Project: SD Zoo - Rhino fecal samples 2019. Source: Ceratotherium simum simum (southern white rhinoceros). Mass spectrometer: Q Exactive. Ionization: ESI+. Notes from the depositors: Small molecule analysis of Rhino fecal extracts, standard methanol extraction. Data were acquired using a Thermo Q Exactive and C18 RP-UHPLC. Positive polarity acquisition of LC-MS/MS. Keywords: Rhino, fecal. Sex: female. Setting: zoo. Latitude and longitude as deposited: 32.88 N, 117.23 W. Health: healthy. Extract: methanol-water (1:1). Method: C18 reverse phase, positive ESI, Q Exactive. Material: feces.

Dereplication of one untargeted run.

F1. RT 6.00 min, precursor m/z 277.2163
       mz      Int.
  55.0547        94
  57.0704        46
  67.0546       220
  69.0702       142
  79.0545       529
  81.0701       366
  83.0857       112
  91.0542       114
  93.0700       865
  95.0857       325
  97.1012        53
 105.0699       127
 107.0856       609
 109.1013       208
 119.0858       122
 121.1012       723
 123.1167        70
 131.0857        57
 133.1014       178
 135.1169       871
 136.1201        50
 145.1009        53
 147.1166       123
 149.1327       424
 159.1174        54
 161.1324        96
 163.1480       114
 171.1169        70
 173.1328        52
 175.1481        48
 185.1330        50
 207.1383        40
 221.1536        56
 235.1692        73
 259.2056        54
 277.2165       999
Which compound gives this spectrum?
The ion is C18H29O2+.
Assigned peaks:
  277.2165 C18H29O2+ precursor
  259.2056 C18H27O+ (loss of H2O)
  235.1692 C15H23O2+ (loss of C3H6)
  221.1536 C14H21O2+ (loss of C4H8)
  207.1383 C13H19O2+ (loss of C5H10)
  175.1481 C13H19+ (loss of C5H10O2)
  173.1328 C13H17+ (loss of C5H12O2)
  163.1480 C12H19+ (loss of C6H10O2)
  161.1324 C12H17+ (loss of C6H12O2)
  159.1174 C12H15+ (loss of C6H14O2)
  149.1327 C11H17+ (loss of C7H12O2)
  147.1166 C11H15+ (loss of C7H14O2)
  145.1009 C11H13+ (loss of C7H16O2)
  135.1169 C10H15+ (loss of C8H14O2)
  133.1014 C10H13+ (loss of C8H16O2)
  131.0857 C10H11+ (loss of C8H18O2)
  123.1167 C9H15+ (loss of C9H14O2)
  121.1012 C9H13+ (loss of C9H16O2)
  119.0858 C9H11+ (loss of C9H18O2)
  109.1013 C8H13+ (loss of C10H16O2)
  107.0856 C8H11+ (loss of C10H18O2)
  105.0699 C8H9+ (loss of C10H20O2)
  97.1012 C7H13+ (loss of C11H16O2)
  95.0857 C7H11+ (loss of C11H18O2)
  93.0700 C7H9+ (loss of C11H20O2)
  91.0542 C7H7+ (loss of C11H22O2)
  83.0857 C6H11+ (loss of C12H18O2)
  81.0701 C6H9+ (loss of C12H20O2)
  79.0545 C6H7+ (loss of C12H22O2)
  69.0702 C5H9+
  67.0546 C5H7+
  57.0704 C4H9+
  55.0547 C4H7+

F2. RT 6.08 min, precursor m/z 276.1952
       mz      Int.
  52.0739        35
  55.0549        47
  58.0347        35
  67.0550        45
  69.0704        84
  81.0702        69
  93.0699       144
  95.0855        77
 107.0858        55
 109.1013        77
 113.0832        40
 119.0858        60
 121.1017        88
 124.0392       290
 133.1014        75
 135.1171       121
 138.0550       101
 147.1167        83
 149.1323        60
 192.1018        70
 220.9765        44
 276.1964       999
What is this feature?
Likely formula C17H25NO2 ([M+H]+, ion C17H26NO2+).
Chance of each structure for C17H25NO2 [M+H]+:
  CCC1Oc2cc[nH]c(=O)c2C2C(C)CC(C)CC12C 10%
  CC1CC(C)C2c3c(ccn(O)c3=O)CC(C)C2(C)C1 8%
  CCC1C2c3c(cc[nH]c3=O)OC1(C)CC(C)CC2C 6%
  other 76%
Assigned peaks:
  276.1964 C17H26NO2+ precursor
  192.1018 C11H14NO2+ (loss of C6H12)
  149.1323 C11H17+ (loss of C6H9NO2)
  147.1167 C11H15+ (loss of C6H11NO2)
  138.0550 C7H8NO2+ (loss of C10H18)
  135.1171 C10H15+ (loss of C7H11NO2)
  133.1014 C10H13+ (loss of C7H13NO2)
  124.0392 C6H6NO2+ (loss of C11H20)
  121.1017 C9H13+ (loss of C8H13NO2)
  119.0858 C9H11+ (loss of C8H15NO2)
  109.1013 C8H13+ (loss of C9H13NO2)
  107.0858 C8H11+ (loss of C9H15NO2)
  95.0855 C7H11+ (loss of C10H15NO2)
  93.0699 C7H9+ (loss of C10H17NO2)
  81.0702 C6H9+ (loss of C11H17NO2)
  69.0704 C5H9+
  67.0550 C5H7+
  55.0549 C4H7+

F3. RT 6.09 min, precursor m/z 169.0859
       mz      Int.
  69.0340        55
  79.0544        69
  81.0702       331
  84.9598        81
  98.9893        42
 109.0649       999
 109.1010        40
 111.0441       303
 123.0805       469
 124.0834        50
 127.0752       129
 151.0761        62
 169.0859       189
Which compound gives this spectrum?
Likely formula C9H12O3 ([M+H]+, ion C9H13O3+).
Chance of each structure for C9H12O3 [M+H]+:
  3-methyl-2-(3-oxobutyl)-2H-furan-5-one, CC(=O)CCC1OC(=O)C=C1C 18%
  3,5-dimethyl-5-(2-oxopropyl)furan-2-one, CC(=O)CC1(C)C=C(C)C(=O)O1 14%
  CC(=O)CCC1=C(C)COC1=O (in silico) 7%
  CC(=O)CC1OC(=O)C(C)=C1C (in silico) 3%
  other 58%
Assigned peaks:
  169.0859 C9H13O3+ precursor
  151.0761 C9H11O2+ (loss of H2O)
  127.0752 C7H11O2+ (loss of C2H2O)
  123.0805 C8H11O+ (loss of CH2O2)
  111.0441 C6H7O2+ (loss of C3H6O)
  109.0649 C7H9O+ (loss of C2H4O2)
  81.0702 C6H9+ (loss of C3H4O3)
  79.0544 C6H7+ (loss of C3H6O3)
  69.0340 C4H5O+ (loss of C5H8O2)

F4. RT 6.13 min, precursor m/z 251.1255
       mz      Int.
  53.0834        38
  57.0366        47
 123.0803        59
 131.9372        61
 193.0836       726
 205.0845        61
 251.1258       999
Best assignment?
The ion is C12H20NaO4+.
Assigned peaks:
  251.1258 C12H20NaO4+ precursor
  205.0845 C10H14NaO3+ (loss of C2H6O)
  193.0836 C9H14NaO3+ (loss of C3H6O)
  123.0803 C8H11O+ (loss of C4H9NaO3)

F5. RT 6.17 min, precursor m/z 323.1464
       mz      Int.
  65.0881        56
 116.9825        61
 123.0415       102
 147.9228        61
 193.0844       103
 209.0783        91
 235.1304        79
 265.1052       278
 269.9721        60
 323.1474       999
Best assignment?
Likely formula C15H24O6 ([M+Na]+, ion C15H24NaO6+).
Chance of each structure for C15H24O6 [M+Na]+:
  C=CCOC1C(C2COC(C)(C)O2)OC2OC(C)(C)OC21 6%
  C=CCC1(O)C(C2COC(C)(C)O2)OC2OC(C)(C)OC21 6%
  C=CC1(O)C2OC(C)(C)OC2OC1(C)C1COC(C)(C)O1 3%
  other 85%
Assigned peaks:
  323.1474 C15H24NaO6+ precursor
  265.1052 C12H18NaO5+ (loss of C3H6O)
  235.1304 C12H20NaO3+ (loss of C3H4O3)
  209.0783 C9H14NaO4+ (loss of C6H10O2)
  193.0844 C9H14NaO3+ (loss of C6H10O3)
  123.0415 C5H8NaO2+
  116.9825 C3HO5+

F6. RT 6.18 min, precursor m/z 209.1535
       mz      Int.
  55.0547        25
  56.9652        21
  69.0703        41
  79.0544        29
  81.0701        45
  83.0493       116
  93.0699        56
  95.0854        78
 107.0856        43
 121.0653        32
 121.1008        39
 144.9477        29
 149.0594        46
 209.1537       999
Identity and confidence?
The ion is C13H21O2+.
Assigned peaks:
  209.1537 C13H21O2+ precursor
  121.1008 C9H13+ (loss of C4H8O2)
  121.0653 C8H9O+ (loss of C5H12O)
  107.0856 C8H11+ (loss of C5H10O2)
  95.0854 C7H11+ (loss of C6H10O2)
  93.0699 C7H9+ (loss of C6H12O2)
  83.0493 C5H7O+ (loss of C8H14O)
  81.0701 C6H9+ (loss of C7H12O2)
  79.0544 C6H7+ (loss of C7H14O2)
  69.0703 C5H9+ (loss of C8H12O2)
  55.0547 C4H7+ (loss of C9H14O2)

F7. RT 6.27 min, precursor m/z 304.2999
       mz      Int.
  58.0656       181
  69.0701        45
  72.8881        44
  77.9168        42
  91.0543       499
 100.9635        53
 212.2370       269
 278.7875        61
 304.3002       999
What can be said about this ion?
Benzododecinium, CCCCCCCCCCCC[N+](C)(C)Cc1ccccc1 or a close isomer (C21H38N, [M]+).
Chance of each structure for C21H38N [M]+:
  Benzododecinium, CCCCCCCCCCCC[N+](C)(C)Cc1ccccc1 95%
  other 5%
Assigned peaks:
  304.3002 C21H38N+ precursor
  212.2370 C14H30N+ (loss of C7H8)
  91.0543 C7H7+
  69.0701 C5H9+
  58.0656 C3H8N+

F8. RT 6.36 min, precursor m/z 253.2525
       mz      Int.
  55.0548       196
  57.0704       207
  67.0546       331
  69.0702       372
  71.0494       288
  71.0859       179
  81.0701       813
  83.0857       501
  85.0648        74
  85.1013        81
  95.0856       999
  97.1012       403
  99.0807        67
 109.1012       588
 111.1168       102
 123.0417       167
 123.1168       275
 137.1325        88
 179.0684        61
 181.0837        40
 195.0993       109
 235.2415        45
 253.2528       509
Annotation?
The ion is C17H33O+.
Assigned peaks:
  253.2528 C17H33O+ precursor
  235.2415 C17H31+ (loss of H2O)
  137.1325 C10H17+ (loss of C7H16O)
  123.1168 C9H15+ (loss of C8H18O)
  111.1168 C8H15+ (loss of C9H18O)
  109.1012 C8H13+ (loss of C9H20O)
  99.0807 C6H11O+ (loss of C11H22)
  97.1012 C7H13+ (loss of C10H20O)
  95.0856 C7H11+ (loss of C10H22O)
  85.1013 C6H13+ (loss of C11H20O)
  85.0648 C5H9O+ (loss of C12H24)
  83.0857 C6H11+ (loss of C11H22O)
  81.0701 C6H9+ (loss of C11H24O)
  71.0859 C5H11+ (loss of C12H22O)
  71.0494 C4H7O+ (loss of C13H26)
  69.0702 C5H9+ (loss of C12H24O)
  67.0546 C5H7+ (loss of C12H26O)
  57.0704 C4H9+ (loss of C13H24O)
  55.0548 C4H7+ (loss of C13H26O)

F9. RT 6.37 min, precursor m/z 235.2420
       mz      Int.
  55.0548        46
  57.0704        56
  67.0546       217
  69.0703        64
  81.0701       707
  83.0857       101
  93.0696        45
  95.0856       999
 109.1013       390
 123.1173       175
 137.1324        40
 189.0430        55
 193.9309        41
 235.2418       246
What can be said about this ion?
The ion is C17H31+.
Chance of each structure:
  heptadeca-8,10-dien-7-ol, CCCCCCC=CC=CC(O)CCCCCC as [M+H-H2O]+ 7%
  heptadeca-9,11-dien-8-ol, CCCCCC=CC=CC(O)CCCCCCC as [M+H-H2O]+ 7%
  heptadeca-7,9-dien-6-ol, CCCCCCCC=CC=CC(O)CCCCC as [M+H-H2O]+ 7%
  3Z,6Z,9Z-Heptadecatriene, CCC=CCC=CCC=CCCCCCCC as [M+H]+ 7%
  other 72%
Assigned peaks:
  235.2418 C17H31+ precursor
  137.1324 C10H17+ (loss of C7H14)
  123.1173 C9H15+ (loss of C8H16)
  109.1013 C8H13+ (loss of C9H18)
  95.0856 C7H11+ (loss of C10H20)
  93.0696 C7H9+ (loss of C10H22)
  83.0857 C6H11+ (loss of C11H20)
  81.0701 C6H9+ (loss of C11H22)
  69.0703 C5H9+ (loss of C12H22)
  67.0546 C5H7+ (loss of C12H24)
  57.0704 C4H9+ (loss of C13H22)
  55.0548 C4H7+ (loss of C13H24)

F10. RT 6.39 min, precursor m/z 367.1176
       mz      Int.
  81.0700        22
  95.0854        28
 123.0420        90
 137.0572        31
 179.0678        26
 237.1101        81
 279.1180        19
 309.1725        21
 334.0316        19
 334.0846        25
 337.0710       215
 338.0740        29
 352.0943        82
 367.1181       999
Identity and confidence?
Likely formula C21H18O6 ([M+H]+, ion C21H19O6+).
Chance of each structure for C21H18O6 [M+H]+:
  COc1c(-c2ccc(O)cc2)oc2cc3c(c(O)c2c1=O)C=CC(C)(C)O3 16%
  COc1c(-c2ccc(O)cc2)oc2c3c(cc(O)c2c1=O)OC(C)(C)C=C3 (in silico) 14%
  COc1c2c(c3oc(Oc4ccccc4)cc(=O)c3c1O)C=CC(C)(C)O2 4%
  other 66%
Assigned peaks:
  367.1181 C21H19O6+ precursor
  352.0943 C20H16O6+•
  337.0710 C19H13O6+ (loss of C2H6)
  334.0846 C20H14O5+•
  95.0854 C7H11+
  81.0700 C6H9+

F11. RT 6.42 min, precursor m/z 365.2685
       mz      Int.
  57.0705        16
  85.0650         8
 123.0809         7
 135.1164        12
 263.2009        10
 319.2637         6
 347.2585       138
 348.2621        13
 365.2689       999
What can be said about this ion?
Likely formula C22H36O4 ([M+H]+, ion C22H37O4+).
Assigned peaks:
  365.2689 C22H37O4+ precursor
  347.2585 C22H35O3+ (loss of H2O)
  319.2637 C21H35O2+ (loss of CH2O2)
  263.2009 C17H27O2+ (loss of C5H10O2)
  135.1164 C10H15+
  123.0809 C8H11O+
  85.0650 C5H9O+
  57.0705 C4H9+

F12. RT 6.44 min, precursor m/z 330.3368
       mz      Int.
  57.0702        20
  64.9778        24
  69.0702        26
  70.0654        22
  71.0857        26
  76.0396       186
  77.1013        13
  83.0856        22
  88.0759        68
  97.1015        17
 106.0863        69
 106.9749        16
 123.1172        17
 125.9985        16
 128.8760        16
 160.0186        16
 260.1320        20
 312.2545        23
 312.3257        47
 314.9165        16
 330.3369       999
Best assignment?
The ion is C20H44NO2+.
Assigned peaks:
  330.3369 C20H44NO2+ precursor
  312.3257 C20H42NO+ (loss of H2O)
  123.1172 C9H15+
  97.1015 C7H13+
  83.0856 C6H11+
  71.0857 C5H11+
  69.0702 C5H9+
  57.0702 C4H9+
